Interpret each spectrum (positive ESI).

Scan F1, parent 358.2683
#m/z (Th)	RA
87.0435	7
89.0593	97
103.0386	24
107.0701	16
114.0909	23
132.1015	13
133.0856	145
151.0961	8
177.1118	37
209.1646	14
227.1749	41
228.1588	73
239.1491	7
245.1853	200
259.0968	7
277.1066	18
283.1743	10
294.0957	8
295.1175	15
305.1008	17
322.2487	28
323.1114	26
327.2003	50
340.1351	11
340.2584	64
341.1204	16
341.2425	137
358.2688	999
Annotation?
Ion C18H36N3O4+, likely [M+H]+ of C18H35N3O4; structure open. Eluted at 3.5 min.
Annotated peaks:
- 103.0386: C4H7O3+
- 107.0701: C4H11O3+
- 114.0909: C6H12NO+
- 132.1015: C6H14NO2+
- 151.0961: C6H15O4+
- 209.1646: C12H21N2O+
- 227.1749: C12H23N2O2+
- 228.1588: C12H22NO3+
- 245.1853: C12H25N2O3+
- 322.2487: C18H32N3O2+ (loss of 2 H2O)
- 340.2584: C18H34N3O3+ (loss of H2O)
- 341.2425: C18H33N2O4+ (loss of NH3)
- 358.2688: precursor
Ranked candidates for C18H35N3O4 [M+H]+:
- 6-[6-(6-aminohexanoylamino)hexanoylamino]hexanoic acid, NCCCCCC(=O)NCCCCCC(=O)NCCCCCC(=O)O (0.48)
- none of these (0.52)

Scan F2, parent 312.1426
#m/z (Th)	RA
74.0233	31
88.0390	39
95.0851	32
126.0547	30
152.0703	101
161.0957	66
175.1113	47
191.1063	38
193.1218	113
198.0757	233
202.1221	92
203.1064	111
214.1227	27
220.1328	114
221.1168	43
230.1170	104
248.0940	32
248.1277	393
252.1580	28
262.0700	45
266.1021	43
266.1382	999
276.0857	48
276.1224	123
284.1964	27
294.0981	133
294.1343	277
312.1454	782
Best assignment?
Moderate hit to 3-Pyrrolidineacetic acid, 2-carboxy-4-[(1Z,3E,5R)-5-carboxy-1-methyl-1,3-hexadien-1-yl]-, (2S,3S,4S)-, CC(=CC=CC(C)C(=O)O)C1CNC(C(=O)O)C1CC(=O)O; C15H21NO6 as [M+H]+. The formula is firmer than the structure. Eluted at 3.5 min.
Annotated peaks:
- 74.0233: C2H4NO2+
- 88.0390: C3H6NO2+
- 95.0851: C7H11+
- 126.0547: C6H8NO2+
- 152.0703: C8H10NO2+
- 161.0957: C11H13O+
- 175.1113: C12H15O+
- 191.1063: C12H15O2+
- 193.1218: C12H17O2+
- 198.0757: C9H12NO4+
- 202.1221: C13H16NO+
- 203.1064: C13H15O2+
- 220.1328: C13H18NO2+ (loss of C2H4O4)
- 230.1170: C14H16NO2+ (loss of CH6O4)
- 248.1277: C14H18NO3+ (loss of CH2O2 + H2O)
- 266.1382: C14H20NO4+ (loss of CH2O2)
- 312.1454: precursor

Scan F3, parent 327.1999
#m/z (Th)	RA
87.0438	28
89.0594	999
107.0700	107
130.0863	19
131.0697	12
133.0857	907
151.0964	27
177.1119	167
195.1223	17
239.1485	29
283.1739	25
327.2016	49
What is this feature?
The ion is C14H31O8+. Class: Organooxygen compounds. Eluted at 3.6 min.
Annotated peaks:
- 89.0594: C4H9O2+
- 107.0700: C4H11O3+
- 133.0857: C6H13O3+
- 177.1119: C8H17O4+
- 327.2016: precursor

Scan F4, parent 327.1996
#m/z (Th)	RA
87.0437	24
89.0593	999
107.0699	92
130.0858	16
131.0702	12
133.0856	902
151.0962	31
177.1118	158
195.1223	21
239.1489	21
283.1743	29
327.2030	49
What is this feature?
The ion is C14H31O8+. Eluted at 3.6 min.
Annotated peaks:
- 89.0593: C4H9O2+
- 107.0699: C4H11O3+
- 133.0856: C6H13O3+
- 177.1118: C8H17O4+
- 327.2030: precursor

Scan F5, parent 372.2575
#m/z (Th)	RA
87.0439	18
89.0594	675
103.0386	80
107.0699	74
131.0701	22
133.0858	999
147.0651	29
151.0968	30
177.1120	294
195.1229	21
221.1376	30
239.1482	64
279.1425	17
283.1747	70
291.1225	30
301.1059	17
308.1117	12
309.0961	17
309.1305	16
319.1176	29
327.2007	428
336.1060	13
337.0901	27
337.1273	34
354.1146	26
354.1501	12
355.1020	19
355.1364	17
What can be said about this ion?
Ion C16H38NO8+, likely [M+NH4]+ of C16H34O8; structure open. Class: Organooxygen compounds. Eluted at 3.6 min.
Annotated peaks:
- 89.0594: C4H9O2+
- 103.0386: C4H7O3+
- 107.0699: C4H11O3+
- 133.0858: C6H13O3+
- 177.1120: C8H17O4+
- 239.1482: C10H23O6+
- 283.1747: C12H27O7+ (loss of C4H11NO)
- 327.2007: C14H31O8+ (loss of C2H7N)
Ranked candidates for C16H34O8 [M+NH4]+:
- CCOCCOCCOCCOCCOCCOCCOCCO (0.20)
- none of these (0.80)

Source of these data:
Source given for the study: environmental samples
Instrument: LTQ Orbitrap Elite
Study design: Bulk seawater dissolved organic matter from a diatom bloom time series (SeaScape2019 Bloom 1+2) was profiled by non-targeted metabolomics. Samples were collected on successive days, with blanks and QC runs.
Sample: extract: solid phase extraction, PPL 200 mg; material: bulk seawater dissolved organic matter
Data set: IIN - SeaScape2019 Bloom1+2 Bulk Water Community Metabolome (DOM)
